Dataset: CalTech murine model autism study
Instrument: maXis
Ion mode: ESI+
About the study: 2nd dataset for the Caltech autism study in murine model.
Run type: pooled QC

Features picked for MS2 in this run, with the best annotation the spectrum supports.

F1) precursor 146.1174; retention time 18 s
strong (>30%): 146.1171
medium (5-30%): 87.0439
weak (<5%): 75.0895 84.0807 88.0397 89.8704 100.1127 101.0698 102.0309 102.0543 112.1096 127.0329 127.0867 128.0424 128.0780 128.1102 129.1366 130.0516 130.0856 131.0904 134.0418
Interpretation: The ion is C7H16NO2+.
Annotated peaks: 84.0807 C5H10N+ (loss of C2H6O2); 87.0439 C4H7O2+ (loss of C3H9N); 88.0397 C3H6NO2+ (loss of C4H10); 100.1127 C6H14N+ (loss of CH2O2); 102.0543 C4H8NO2+ (loss of C3H8); 130.0856 C6H12NO2+ (loss of CH4); 146.1171 C7H16NO2+ precursor

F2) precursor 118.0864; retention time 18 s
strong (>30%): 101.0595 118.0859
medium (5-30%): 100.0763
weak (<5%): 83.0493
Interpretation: The ion is C5H12NO2+.
Annotated peaks: 83.0493 C5H7O+ (loss of H2O + NH3); 100.0763 C5H10NO+ (loss of H2O); 101.0595 C5H9O2+ (loss of NH3); 118.0859 C5H12NO2+ precursor

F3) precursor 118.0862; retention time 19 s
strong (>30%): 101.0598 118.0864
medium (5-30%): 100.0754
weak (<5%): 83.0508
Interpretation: The ion is C5H12NO2+.
Annotated peaks: 100.0754 C5H10NO+ (loss of H2O); 101.0598 C5H9O2+ (loss of NH3); 118.0864 C5H12NO2+ precursor

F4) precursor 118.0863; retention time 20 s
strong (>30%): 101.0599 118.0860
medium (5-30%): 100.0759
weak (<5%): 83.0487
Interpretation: The ion is C5H12NO2+.
Annotated peaks: 83.0487 C5H7O+ (loss of H2O + NH3); 100.0759 C5H10NO+ (loss of H2O); 101.0599 C5H9O2+ (loss of NH3); 118.0860 C5H12NO2+ precursor

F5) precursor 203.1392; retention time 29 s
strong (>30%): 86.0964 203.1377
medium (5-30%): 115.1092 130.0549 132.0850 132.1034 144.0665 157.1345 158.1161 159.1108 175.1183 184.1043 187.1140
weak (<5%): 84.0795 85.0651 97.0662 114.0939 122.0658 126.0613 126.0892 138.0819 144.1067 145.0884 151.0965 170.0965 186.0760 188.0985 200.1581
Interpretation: The ion is C9H19N2O3+.
Annotated peaks: 85.0651 C5H9O+ (loss of C4H10N2O2); 86.0964 C5H12N+ (loss of C4H7NO3); 144.0665 C6H10NO3+ (loss of C3H9N); 157.1345 C8H17N2O+ (loss of CH2O2); 203.1377 C9H19N2O3+ precursor
Possible structures for C9H18N2O3 [M+H]+ (probability): Ala-Ile, CCC(C)C(NC(=O)C(C)N)C(=O)O (0.14); Ala-Leu, CC(C)CC(NC(=O)C(C)N)C(=O)O (0.10); none of these (0.76)

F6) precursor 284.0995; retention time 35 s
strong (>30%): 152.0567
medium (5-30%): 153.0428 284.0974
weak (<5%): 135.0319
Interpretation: Likely formula C10H13N5O5 ([M+H]+, ion C10H14N5O5+).
Annotated peaks: 152.0567 C5H6N5O+ (loss of C5H8O4); 153.0428 C7H7NO3+•; 284.0974 C10H14N5O5+ precursor
Possible structures for C10H13N5O5 [M+H]+ (probability): Guanosine, Nc1nc2c(ncn2C2OC(CO)C(O)C2O)c(=O)[nH]1 (0.09); Nc1[nH]c(=O)nc2c1ncn2C1(O)C(O)COC1CO (0.04); none of these (0.87)

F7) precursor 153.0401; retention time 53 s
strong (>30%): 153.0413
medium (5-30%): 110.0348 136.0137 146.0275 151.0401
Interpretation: Likely formula C5H4N4O2 ([M+H]+, ion C5H5N4O2+).
Annotated peaks: 110.0348 C4H4N3O+ (loss of HNCO); 153.0413 C5H5N4O2+ precursor
Possible structures for C5H4N4O2 [M+H]+ (probability): Oxypurinol, O=c1nc2[nH][nH]cc-2c(=O)[nH]1 (0.49); none of these (0.51)

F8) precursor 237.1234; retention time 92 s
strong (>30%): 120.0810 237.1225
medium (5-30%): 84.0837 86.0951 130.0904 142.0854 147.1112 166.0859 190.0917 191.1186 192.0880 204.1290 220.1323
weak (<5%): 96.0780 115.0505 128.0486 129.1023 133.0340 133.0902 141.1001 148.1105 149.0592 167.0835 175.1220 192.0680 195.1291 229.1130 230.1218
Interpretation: Likely formula C12H16N2O3 ([M+H]+, ion C12H17N2O3+). Class: Carboxylic acids and derivatives.
Annotated peaks: 115.0505 C4H7N2O2+ (loss of C8H10O); 120.0810 C8H10N+ (loss of C4H7NO3); 129.1023 C6H13N2O+ (loss of C6H4O2); 142.0854 C7H12NO2+ (loss of C5H5NO); 149.0592 C9H9O2+ (loss of C3H8N2O); 166.0859 C9H12NO2+ (loss of C3H5NO); 175.1220 C11H15N2+ (loss of CH2O3); 191.1186 C11H15N2O+ (loss of CH2O2); 237.1225 C12H17N2O3+ precursor
Possible structures for C12H16N2O3 [M+H]+ (probability): beta-Ala-Phe, NCCC(=O)NC(Cc1ccccc1)C(=O)O (0.38); Ala-phe, CC(N)C(=O)NC(Cc1ccccc1)C(=O)O (0.06); none of these (0.56)
